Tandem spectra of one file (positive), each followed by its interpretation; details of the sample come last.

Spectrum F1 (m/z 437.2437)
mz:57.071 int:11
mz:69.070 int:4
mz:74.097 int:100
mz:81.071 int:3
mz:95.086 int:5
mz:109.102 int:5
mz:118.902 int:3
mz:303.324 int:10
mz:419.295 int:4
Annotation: Not annotated. Elutes at 9.5 min.

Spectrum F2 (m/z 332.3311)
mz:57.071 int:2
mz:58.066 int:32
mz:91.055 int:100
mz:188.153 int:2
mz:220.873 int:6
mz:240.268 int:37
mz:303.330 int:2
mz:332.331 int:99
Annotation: [M]+ of C23H42N: Benzyl-dimethyl-tetradecylammonium, CCCCCCCCCCCCCC[N+](C)(C)Cc1ccccc1, or an isomer much like it. Class: Benzene and substituted derivatives. (p = 0.96). Elutes at 9.5 min.
Fragment ions: 58.066: C3H8N+; 91.055: C7H7+; 240.268: C16H34N+; 332.331: C23H42N+ (precursor)
Structure candidates for C23H42N [M]+, most likely first: 0.96 Benzyl-dimethyl-tetradecylammonium, CCCCCCCCCCCCCC[N+](C)(C)Cc1ccccc1; 0.04 none of these

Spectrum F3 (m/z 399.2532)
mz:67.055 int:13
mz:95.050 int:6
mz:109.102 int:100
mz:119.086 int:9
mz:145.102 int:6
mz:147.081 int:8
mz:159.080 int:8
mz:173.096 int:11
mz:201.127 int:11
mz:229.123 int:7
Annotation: Composition C25H35O4+; not identified further. Class: Prenol lipids. (p = 0.97). Elutes at 9.6 min.
Fragment ions: 67.055: C5H7+; 95.050: C6H7O+; 109.102: C8H13+; 119.086: C9H11+; 145.102: C11H13+; 147.081: C10H11O+; 159.080: C11H11O+; 173.096: C12H13O+; 201.127: C14H17O+; 229.123: C15H17O2+

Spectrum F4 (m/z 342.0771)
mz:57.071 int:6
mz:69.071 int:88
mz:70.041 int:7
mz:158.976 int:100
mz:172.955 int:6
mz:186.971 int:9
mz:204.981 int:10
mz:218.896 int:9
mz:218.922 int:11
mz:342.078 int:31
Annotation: Level 2: Propiconazole | C15H17Cl2N3O2 | [M+H]+ | CCCC1COC(Cn2cncn2)(c2ccc(Cl)cc2Cl)O1 Regioisomers cannot be ruled out by MS2. (Benzenoids / Benzene and substituted derivatives). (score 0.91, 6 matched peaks). Elutes at 9.6 min.
Fragment ions: 69.071: C5H9+; 158.976: C7H5Cl2+; 186.971: C8H5Cl2O+; 342.078: C15H18Cl2N3O2+ (precursor)

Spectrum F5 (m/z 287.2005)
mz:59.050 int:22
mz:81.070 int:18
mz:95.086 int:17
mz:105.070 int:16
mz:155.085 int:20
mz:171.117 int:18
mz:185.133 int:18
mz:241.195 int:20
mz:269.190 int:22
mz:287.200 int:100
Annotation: Composition C19H27O2+; not identified further. (p = 0.99). Elutes at 9.6 min.
Fragment ions: 59.050: C3H7O+; 81.070: C6H9+; 95.086: C7H11+; 105.070: C8H9+; 155.085: C12H11+; 171.117: C13H15+; 185.133: C14H17+; 241.195: C18H25+; 269.190: C19H25O+; 287.200: C19H27O2+ (precursor)

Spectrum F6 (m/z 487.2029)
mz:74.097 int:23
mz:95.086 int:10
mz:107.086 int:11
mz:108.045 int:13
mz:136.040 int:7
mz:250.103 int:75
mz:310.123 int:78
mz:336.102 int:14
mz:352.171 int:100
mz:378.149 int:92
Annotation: Ion C29H28FN2O4+, likely [M+H]+ of C29H27FN2O4; structure open. (p = 0.92). Elutes at 9.6 min.
Fragment ions: 74.097: C4H12N+; 95.086: C7H11+; 136.040: C7H6NO2+; 250.103: C17H13FN+; 310.123: C22H16NO+; 336.102: C23H14NO2+; 378.149: C26H20NO2+
Structure candidates for C29H27FN2O4 [M+H]+, most likely first: 0.22 CC(C)c1c(C(=O)Nc2ccc(O)cc2)c(-c2ccccc2)c(-c2ccc(F)cc2)n1CCC(=O)O (in silico); 0.78 none of these

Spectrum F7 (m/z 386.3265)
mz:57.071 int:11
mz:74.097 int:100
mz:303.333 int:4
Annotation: Composition C22H44NO4+; not identified further. (p = 0.94). Elutes at 9.7 min.
Fragment ions: 57.071: C4H9+; 74.097: C4H12N+

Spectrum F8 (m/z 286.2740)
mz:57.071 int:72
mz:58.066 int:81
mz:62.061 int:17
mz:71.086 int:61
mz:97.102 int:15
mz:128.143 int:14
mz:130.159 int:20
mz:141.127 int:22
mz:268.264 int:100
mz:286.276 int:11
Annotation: Composition C17H36NO2+; not identified further. (p = 1.00). Elutes at 9.7 min.
Fragment ions: 57.071: C4H9+; 58.066: C3H8N+; 62.061: C2H8NO+; 71.086: C5H11+; 97.102: C7H13+; 128.143: C8H18N+; 130.159: C8H20N+; 141.127: C9H17O+; 268.264: C17H34NO+; 286.276: C17H36NO2+ (precursor)

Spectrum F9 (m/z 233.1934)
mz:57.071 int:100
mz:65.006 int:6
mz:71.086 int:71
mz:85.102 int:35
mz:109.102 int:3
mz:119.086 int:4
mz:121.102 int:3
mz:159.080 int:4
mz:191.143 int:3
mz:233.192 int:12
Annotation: Ion C13H29OS+, likely [M+H]+ of C13H28OS; structure open. (p = 0.95). Elutes at 9.7 min.
Fragment ions: 57.071: C4H9+; 65.006: CH5OS+; 71.086: C5H11+; 85.102: C6H13+; 233.192: C13H29OS+ (precursor)
Structure candidates for C13H28OS [M+H]+, most likely first: 0.47 1-methylsulfinyldodecane, CCCCCCCCCCCCS(C)=O; 0.53 none of these

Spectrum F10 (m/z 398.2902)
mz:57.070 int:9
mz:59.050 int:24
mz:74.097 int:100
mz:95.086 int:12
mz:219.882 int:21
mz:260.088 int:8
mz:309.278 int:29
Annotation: Composition C22H40NO5+; not identified further. (p = 0.99). Elutes at 9.7 min.
Fragment ions: 57.070: C4H9+; 59.050: C3H7O+; 74.097: C4H12N+; 95.086: C7H11+

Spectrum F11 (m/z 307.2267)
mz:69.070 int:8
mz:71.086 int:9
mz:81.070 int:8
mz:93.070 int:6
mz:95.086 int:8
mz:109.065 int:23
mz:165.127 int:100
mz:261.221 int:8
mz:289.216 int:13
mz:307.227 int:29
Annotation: Composition C19H31O3+; not identified further. (p = 1.00). Elutes at 9.8 min.
Fragment ions: 69.070: C5H9+; 71.086: C5H11+; 81.070: C6H9+; 93.070: C7H9+; 95.086: C7H11+; 109.065: C7H9O+; 165.127: C11H17O+; 261.221: C18H29O+; 289.216: C19H29O2+; 307.227: C19H31O3+ (precursor)

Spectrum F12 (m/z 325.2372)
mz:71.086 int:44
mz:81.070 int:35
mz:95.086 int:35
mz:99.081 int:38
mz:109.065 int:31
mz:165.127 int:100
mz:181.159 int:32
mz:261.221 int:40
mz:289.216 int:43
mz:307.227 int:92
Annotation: Ion C19H33O4+, likely [M+H]+ of C19H32O4; structure open. (p = 0.94). Elutes at 9.8 min.
Fragment ions: 71.086: C5H11+; 81.070: C6H9+; 95.086: C7H11+; 99.081: C6H11O+; 109.065: C7H9O+; 165.127: C11H17O+; 181.159: C12H21O+; 261.221: C18H29O+; 289.216: C19H29O2+; 307.227: C19H31O3+

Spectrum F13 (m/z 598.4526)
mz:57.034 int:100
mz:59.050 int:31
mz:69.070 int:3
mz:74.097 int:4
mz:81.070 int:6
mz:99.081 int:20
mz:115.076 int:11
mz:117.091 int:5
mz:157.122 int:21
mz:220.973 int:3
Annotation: Ion C30H64NO10+, likely [M+NH4]+ of C30H60O10; structure open. Class: Organooxygen compounds. (p = 0.95). Elutes at 9.8 min.
Fragment ions: 57.034: C3H5O+; 59.050: C3H7O+; 81.070: C6H9+; 99.081: C6H11O+; 115.076: C6H11O2+; 117.091: C6H13O2+; 157.122: C9H17O2+
Structure candidates for C30H60O10 [M+NH4]+, most likely first: 0.18 C=CCOCC(C)OCC(C)OCC(C)OCC(C)OCC(C)OCC(C)OCC(C)OCC(C)OCC(C)O (in silico); 0.05 C=CCOC(C)COC(C)COC(C)COC(C)COC(C)COC(C)COC(C)COC(C)COC(C)CO (in silico); 0.77 none of these

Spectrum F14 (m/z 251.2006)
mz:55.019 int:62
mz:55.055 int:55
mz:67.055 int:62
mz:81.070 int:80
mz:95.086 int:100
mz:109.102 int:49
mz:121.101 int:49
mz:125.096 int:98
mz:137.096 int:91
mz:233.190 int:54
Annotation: Composition C16H27O2+; not identified further. (p = 1.00). Elutes at 9.8 min.
Fragment ions: 55.019: C3H3O+; 55.055: C4H7+; 67.055: C5H7+; 81.070: C6H9+; 95.086: C7H11+; 109.102: C8H13+; 121.101: C9H13+; 125.096: C8H13O+; 137.096: C9H13O+; 233.190: C16H25O+

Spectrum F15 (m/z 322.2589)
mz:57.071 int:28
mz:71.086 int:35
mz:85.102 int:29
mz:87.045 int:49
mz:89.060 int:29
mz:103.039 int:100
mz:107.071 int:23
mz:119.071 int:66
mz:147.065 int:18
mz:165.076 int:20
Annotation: Ion C16H36NO5+, likely [M+NH4]+ of C16H32O5; structure open. (p = 0.94). Elutes at 9.8 min.
Fragment ions: 57.071: C4H9+; 71.086: C5H11+; 85.102: C6H13+; 87.045: C4H7O2+; 89.060: C4H9O2+; 103.039: C4H7O3+; 107.071: C4H11O3+; 119.071: C5H11O3+; 147.065: C6H11O4+; 165.076: C6H13O5+
Structure candidates for C16H32O5 [M+NH4]+, most likely first: 0.13 2-[2-(2-decoxyethoxy)ethoxy]acetic acid, CCCCCCCCCCOCCOCCOCC(=O)O (in silico); 0.87 none of these

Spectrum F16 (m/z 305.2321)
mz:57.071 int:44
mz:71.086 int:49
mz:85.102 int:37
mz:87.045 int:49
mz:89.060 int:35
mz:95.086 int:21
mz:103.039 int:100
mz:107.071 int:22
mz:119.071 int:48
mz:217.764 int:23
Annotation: Ion C16H33O5+, likely [M+H]+ of C16H32O5; structure open. Class: Carboxylic acids and derivatives. (p = 0.97). Elutes at 9.9 min.
Fragment ions: 57.071: C4H9+; 71.086: C5H11+; 85.102: C6H13+; 87.045: C4H7O2+; 89.060: C4H9O2+; 95.086: C7H11+; 103.039: C4H7O3+; 107.071: C4H11O3+; 119.071: C5H11O3+

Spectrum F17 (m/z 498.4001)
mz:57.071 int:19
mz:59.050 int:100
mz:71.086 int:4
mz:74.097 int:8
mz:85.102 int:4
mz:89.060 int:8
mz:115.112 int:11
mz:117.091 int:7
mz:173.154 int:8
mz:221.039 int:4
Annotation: Ion C25H56NO8+, likely [M+NH4]+ of C25H52O8; structure open. Class: Organooxygen compounds. (p = 0.94). Elutes at 9.9 min.
Fragment ions: 57.071: C4H9+; 59.050: C3H7O+; 71.086: C5H11+; 85.102: C6H13+; 89.060: C4H9O2+; 115.112: C7H15O+; 117.091: C6H13O2+; 173.154: C10H21O2+
Structure candidates for C25H52O8 [M+NH4]+, most likely first: 0.25 CCCCOCC(C)OCC(C)OCC(C)OCC(C)OCC(C)OCC(C)OCC(C)O; 0.07 CCCCOC(C)COC(C)COC(C)COC(C)COC(C)COC(C)COC(C)CO; 0.68 none of these

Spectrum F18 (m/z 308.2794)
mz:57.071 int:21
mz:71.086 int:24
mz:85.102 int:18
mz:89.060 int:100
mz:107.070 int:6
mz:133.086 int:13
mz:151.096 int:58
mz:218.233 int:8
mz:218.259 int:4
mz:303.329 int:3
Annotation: Ion C16H38NO4+, likely [M+NH4]+ of C16H34O4; structure open. Class: Organooxygen compounds. (p = 0.95). Elutes at 9.9 min.
Fragment ions: 57.071: C4H9+; 71.086: C5H11+; 85.102: C6H13+; 107.070: C4H11O3+; 151.096: C6H15O4+
Structure candidates for C16H34O4 [M+NH4]+, most likely first: 0.49 2-[2-(2-decoxyethoxy)ethoxy]ethanol, CCCCCCCCCCOCCOCCOCCO; 0.14 2-[2-[2-(8-methylnonoxy)ethoxy]ethoxy]ethanol, CC(C)CCCCCCCOCCOCCOCCO; 0.06 2-[2-[2-(3-methylnonoxy)ethoxy]ethoxy]ethanol, CCCCCCC(C)CCOCCOCCOCCO; 0.04 2-[2-[2-(7-methylnonoxy)ethoxy]ethoxy]ethanol, CCC(C)CCCCCCOCCOCCOCCO; 0.27 none of these

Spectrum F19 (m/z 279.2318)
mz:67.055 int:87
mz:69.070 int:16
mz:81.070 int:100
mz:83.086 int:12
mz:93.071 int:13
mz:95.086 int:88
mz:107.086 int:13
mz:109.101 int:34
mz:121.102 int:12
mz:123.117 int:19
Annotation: Composition C18H31O2+; not identified further. Class: Fatty Acyls. (p = 1.00). Elutes at 10.0 min.
Fragment ions: 67.055: C5H7+; 69.070: C5H9+; 81.070: C6H9+; 83.086: C6H11+; 93.071: C7H9+; 95.086: C7H11+; 107.086: C8H11+; 109.101: C8H13+; 121.102: C9H13+; 123.117: C9H15+

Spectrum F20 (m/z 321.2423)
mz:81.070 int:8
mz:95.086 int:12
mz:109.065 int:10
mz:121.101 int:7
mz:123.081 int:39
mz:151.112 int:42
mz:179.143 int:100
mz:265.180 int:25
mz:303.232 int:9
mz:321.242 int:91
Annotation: Composition C20H33O3+; not identified further. (p = 1.00). Elutes at 10.0 min.
Fragment ions: 81.070: C6H9+; 95.086: C7H11+; 109.065: C7H9O+; 121.101: C9H13+; 123.081: C8H11O+; 151.112: C10H15O+; 179.143: C12H19O+; 265.180: C16H25O3+; 303.232: C20H31O2+; 321.242: C20H33O3+ (precursor)

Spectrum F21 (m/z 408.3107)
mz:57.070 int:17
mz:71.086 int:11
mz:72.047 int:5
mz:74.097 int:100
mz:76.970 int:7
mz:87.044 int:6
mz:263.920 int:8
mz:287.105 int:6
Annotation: Composition C24H42NO4+; not identified further. (p = 0.95). Elutes at 10.0 min.
Fragment ions: 57.070: C4H9+; 71.086: C5H11+; 74.097: C4H12N+; 87.044: C4H7O2+

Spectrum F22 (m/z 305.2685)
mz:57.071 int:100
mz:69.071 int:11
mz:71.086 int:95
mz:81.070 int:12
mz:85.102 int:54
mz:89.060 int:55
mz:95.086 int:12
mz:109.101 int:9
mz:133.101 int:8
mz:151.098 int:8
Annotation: Ion C17H37O4+, likely [M+H]+ of C17H36O4; structure open. Class: Organooxygen compounds. (p = 0.95). Elutes at 10.0 min.
Fragment ions: 57.071: C4H9+; 69.071: C5H9+; 71.086: C5H11+; 81.070: C6H9+; 85.102: C6H13+; 95.086: C7H11+; 109.101: C8H13+; 133.101: C10H13+
Structure candidates for C17H36O4 [M+H]+, most likely first: 0.17 2-[2-(2-undecoxyethoxy)ethoxy]ethanol, CCCCCCCCCCCOCCOCCOCCO; 0.13 2-[2-[2-(8-methyldecoxy)ethoxy]ethoxy]ethanol, CCC(C)CCCCCCCOCCOCCOCCO; 0.70 none of these

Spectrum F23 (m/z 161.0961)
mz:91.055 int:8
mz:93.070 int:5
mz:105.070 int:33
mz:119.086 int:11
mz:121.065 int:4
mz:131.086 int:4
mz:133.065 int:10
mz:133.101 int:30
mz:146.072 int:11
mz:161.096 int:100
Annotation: Composition C11H13O+; not identified further. (p = 1.00). Elutes at 10.0 min.
Fragment ions: 91.055: C7H7+; 93.070: C7H9+; 105.070: C8H9+; 119.086: C9H11+; 121.065: C8H9O+; 131.086: C10H11+; 133.065: C9H9O+; 133.101: C10H13+; 146.072: C10H10O+•; 161.096: C11H13O+ (precursor)

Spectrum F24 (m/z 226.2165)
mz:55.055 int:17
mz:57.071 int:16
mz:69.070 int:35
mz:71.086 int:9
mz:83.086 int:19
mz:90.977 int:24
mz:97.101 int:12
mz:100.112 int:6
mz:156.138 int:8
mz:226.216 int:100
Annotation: Composition C14H28NO+; not identified further. (p = 1.00). Elutes at 10.0 min.
Fragment ions: 55.055: C4H7+; 57.071: C4H9+; 69.070: C5H9+; 71.086: C5H11+; 83.086: C6H11+; 97.101: C7H13+; 100.112: C6H14N+; 156.138: C9H18NO+; 226.216: C14H28NO+ (precursor)

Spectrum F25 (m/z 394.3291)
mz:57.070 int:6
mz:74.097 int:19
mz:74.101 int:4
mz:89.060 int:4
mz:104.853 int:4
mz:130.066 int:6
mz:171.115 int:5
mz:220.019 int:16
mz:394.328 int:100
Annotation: Composition C22H45NNaO3+; not identified further. This ion alone may not settle the call. (p = 0.97). Elutes at 10.1 min.
Fragment ions: 57.070: C4H9+; 74.097: C4H12N+; 394.328: C22H45NNaO3+ (precursor)

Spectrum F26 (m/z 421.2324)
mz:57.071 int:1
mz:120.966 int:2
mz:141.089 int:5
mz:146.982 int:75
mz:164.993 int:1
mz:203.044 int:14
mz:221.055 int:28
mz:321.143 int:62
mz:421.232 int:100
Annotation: Ion C18H39NaO7P+, likely [M+Na]+ of C18H39O7P; structure open. Class: Organic phosphoric acids and derivatives. (p = 1.00). Elutes at 10.1 min.
Fragment ions: 141.089: C6H14NaO2+; 146.982: C2H5NaO4P+; 203.044: C6H13NaO4P+; 221.055: C6H15NaO5P+; 321.143: C12H27NaO6P+; 421.232: C18H39NaO7P+ (precursor)
Structure candidates for C18H39O7P [M+Na]+, most likely first: 0.17 Tri(butoxyethyl)phosphate, CCCCOCCOP(=O)(OCCOCCCC)OCCOCCCC; 0.83 none of these

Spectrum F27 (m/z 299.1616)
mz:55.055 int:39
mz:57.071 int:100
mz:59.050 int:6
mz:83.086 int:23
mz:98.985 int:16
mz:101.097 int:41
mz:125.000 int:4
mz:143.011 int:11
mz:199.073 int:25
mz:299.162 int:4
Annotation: Level 2: Bis(2-butoxyethyl) hydrogen phosphate | C12H27O6P | [M+H]+ | CCCCOCCOP(=O)(O)OCCOCCCC. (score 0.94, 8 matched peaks). Elutes at 10.1 min.
Fragment ions: 55.055: C4H7+; 57.071: C4H9+; 59.050: C3H7O+; 83.086: C6H11+; 98.985: H4O4P+; 101.097: C6H13O+; 143.011: C2H8O5P+; 199.073: C6H16O5P+; 299.162: C12H28O6P+ (precursor)

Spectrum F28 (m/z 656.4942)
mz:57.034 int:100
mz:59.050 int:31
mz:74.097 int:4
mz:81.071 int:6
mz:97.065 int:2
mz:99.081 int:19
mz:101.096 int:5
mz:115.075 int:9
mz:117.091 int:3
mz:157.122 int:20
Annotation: Ion C33H70NO11+, likely [M+NH4]+ of C33H66O11; structure open. Class: Organooxygen compounds. (p = 0.96). Elutes at 10.1 min.
Fragment ions: 57.034: C3H5O+; 59.050: C3H7O+; 81.071: C6H9+; 99.081: C6H11O+; 101.096: C6H13O+; 115.075: C6H11O2+; 157.122: C9H17O2+
Structure candidates for C33H66O11 [M+NH4]+, most likely first: 0.10 C=CCOCC(C)OCC(C)OCC(C)OCC(C)OCC(C)OCC(C)OCC(C)OCC(C)OCC(C)OCC(C)O (in silico); 0.08 C=CCOC(C)COC(C)COC(C)COC(C)COC(C)COC(C)COC(C)COC(C)COC(C)COC(C)CO (in silico); 0.03 CCC(C)(C)C(=O)OCC(C)OCC(C)OCC(C)OCC(C)OCC(C)OCC(C)OCC(C)OCC(C)OCC(C)O; 0.03 C=CCOCCCOCCCOCCCOCCCOCCCOCCCOCCCOCCCOCCCOCC(C)O; 0.76 none of these

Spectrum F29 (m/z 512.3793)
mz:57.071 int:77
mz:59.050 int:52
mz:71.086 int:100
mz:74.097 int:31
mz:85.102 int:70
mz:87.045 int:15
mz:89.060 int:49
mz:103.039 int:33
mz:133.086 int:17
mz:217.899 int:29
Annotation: Composition C25H54NO9+; not identified further. Class: Carboxylic acids and derivatives. (p = 0.99). Elutes at 10.1 min.
Fragment ions: 57.071: C4H9+; 59.050: C3H7O+; 71.086: C5H11+; 85.102: C6H13+; 87.045: C4H7O2+; 89.060: C4H9O2+; 103.039: C4H7O3+; 133.086: C6H13O3+

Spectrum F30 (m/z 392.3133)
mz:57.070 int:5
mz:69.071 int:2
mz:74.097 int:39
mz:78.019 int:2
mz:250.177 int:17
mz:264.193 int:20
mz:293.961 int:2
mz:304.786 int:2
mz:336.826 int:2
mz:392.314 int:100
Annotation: Composition C22H43NNaO3+; not identified further. This ion alone may not settle the call. (p = 0.97). Elutes at 10.1 min.
Fragment ions: 57.070: C4H9+; 69.071: C5H9+; 74.097: C4H12N+; 78.019: CH4NO3+; 250.177: C13H25NNaO2+; 264.193: C14H27NNaO2+; 392.314: C22H43NNaO3+ (precursor)

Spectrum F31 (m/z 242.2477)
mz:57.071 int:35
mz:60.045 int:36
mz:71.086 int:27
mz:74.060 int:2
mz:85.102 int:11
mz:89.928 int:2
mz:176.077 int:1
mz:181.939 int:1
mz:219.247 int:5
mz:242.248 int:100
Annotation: Ion C15H32NO+, likely [M+H]+ of C15H31NO; structure open. (p = 0.97). Elutes at 10.1 min.
Fragment ions: 57.071: C4H9+; 60.045: C2H6NO+; 71.086: C5H11+; 74.060: C3H8NO+; 85.102: C6H13+; 242.248: C15H32NO+ (precursor)
Structure candidates for C15H31NO [M+H]+, most likely first: 0.13 N-tridecan-2-ylacetamide, CCCCCCCCCCCC(C)NC(C)=O; 0.13 N-tridecylacetamide, CCCCCCCCCCCCCNC(C)=O; 0.05 6-Acetamidotridecane, CCCCCCCC(CCCCC)NC(C)=O; 0.69 none of these

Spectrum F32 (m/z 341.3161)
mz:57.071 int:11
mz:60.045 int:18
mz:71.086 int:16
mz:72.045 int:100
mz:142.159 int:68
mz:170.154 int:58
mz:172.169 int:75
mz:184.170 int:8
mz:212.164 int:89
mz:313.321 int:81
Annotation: Ion C20H41N2O2+, likely [M+H]+ of C20H40N2O2; structure open. (p = 0.92). Elutes at 10.1 min.
Fragment ions: 57.071: C4H9+; 60.045: C2H6NO+; 71.086: C5H11+; 72.045: C3H6NO+; 142.159: C9H20N+; 170.154: C10H20NO+; 172.169: C10H22NO+; 184.170: C11H22NO+; 212.164: C12H22NO2+; 313.321: C19H41N2O+

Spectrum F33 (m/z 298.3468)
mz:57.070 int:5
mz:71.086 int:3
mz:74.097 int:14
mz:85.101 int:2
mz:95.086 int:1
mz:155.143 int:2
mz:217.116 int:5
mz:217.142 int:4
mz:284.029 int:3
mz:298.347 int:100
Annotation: Composition C20H44N+; not identified further. Class: Organonitrogen compounds. (p = 1.00). Elutes at 10.2 min.
Fragment ions: 57.070: C4H9+; 71.086: C5H11+; 74.097: C4H12N+; 85.101: C6H13+; 298.347: C20H44N+ (precursor)

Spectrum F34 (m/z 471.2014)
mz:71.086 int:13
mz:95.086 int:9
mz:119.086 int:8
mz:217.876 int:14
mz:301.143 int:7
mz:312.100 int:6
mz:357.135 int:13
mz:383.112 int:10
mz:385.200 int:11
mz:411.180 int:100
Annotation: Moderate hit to Physodic acid, CCCCCC(=O)Cc1cc(O)cc2c1C(=O)Oc1cc(O)c(C(=O)O)c(CCCCC)c1O2; C26H30O8 as [M+H]+. The formula is firmer than the structure. (Depsides and depsidones). Elutes at 10.2 min.
Fragment ions: 71.086: C5H11+; 95.086: C7H11+; 357.135: C20H21O6+; 383.112: C21H19O7+; 411.180: C24H27O6+

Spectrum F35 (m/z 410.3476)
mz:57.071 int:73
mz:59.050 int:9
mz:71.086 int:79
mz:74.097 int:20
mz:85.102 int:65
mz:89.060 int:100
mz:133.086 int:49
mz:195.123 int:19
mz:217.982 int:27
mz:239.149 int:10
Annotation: Composition C21H48NO6+; not identified further. Class: Organooxygen compounds. (p = 1.00). Elutes at 10.2 min.
Fragment ions: 57.071: C4H9+; 59.050: C3H7O+; 71.086: C5H11+; 85.102: C6H13+; 195.123: C8H19O5+; 239.149: C10H23O6+

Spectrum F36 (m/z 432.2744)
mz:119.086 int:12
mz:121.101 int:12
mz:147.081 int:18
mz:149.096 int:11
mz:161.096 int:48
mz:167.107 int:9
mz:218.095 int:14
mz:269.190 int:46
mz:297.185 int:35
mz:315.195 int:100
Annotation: Composition C25H38NO5+; not identified further. Class: Prenol lipids. (p = 1.00). Elutes at 10.2 min.
Fragment ions: 119.086: C9H11+; 121.101: C9H13+; 147.081: C10H11O+; 149.096: C10H13O+; 161.096: C11H13O+; 167.107: C10H15O2+; 218.095: C13H14O3+•; 269.190: C19H25O+; 297.185: C20H25O2+; 315.195: C20H27O3+

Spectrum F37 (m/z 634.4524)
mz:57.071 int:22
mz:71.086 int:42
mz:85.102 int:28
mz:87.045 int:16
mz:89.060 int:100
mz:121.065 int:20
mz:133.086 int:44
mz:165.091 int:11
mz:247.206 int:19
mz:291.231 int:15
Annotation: Composition C33H64NO10+; not identified further. (p = 1.00). Elutes at 10.3 min.
Fragment ions: 57.071: C4H9+; 71.086: C5H11+; 85.102: C6H13+; 87.045: C4H7O2+; 89.060: C4H9O2+; 121.065: C8H9O+; 133.086: C6H13O3+; 165.091: C10H13O2+; 247.206: C17H27O+

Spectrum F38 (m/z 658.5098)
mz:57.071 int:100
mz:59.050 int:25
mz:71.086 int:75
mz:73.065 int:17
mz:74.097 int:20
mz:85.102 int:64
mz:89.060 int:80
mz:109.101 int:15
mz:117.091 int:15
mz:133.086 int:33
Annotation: Composition C33H72NO11+; not identified further. Class: Organooxygen compounds. (p = 1.00). Elutes at 10.3 min.
Fragment ions: 57.071: C4H9+; 59.050: C3H7O+; 71.086: C5H11+; 73.065: C4H9O+; 85.102: C6H13+; 89.060: C4H9O2+; 109.101: C8H13+; 117.091: C6H13O2+; 133.086: C6H13O3+

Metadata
Source given for the study: environmental samples
Instrument: Q Exactive HF
Preparation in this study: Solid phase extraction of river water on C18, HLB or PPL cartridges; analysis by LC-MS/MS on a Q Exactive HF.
Run details: extract: PPL solid phase extraction; material: river water dissolved organic matter
Title: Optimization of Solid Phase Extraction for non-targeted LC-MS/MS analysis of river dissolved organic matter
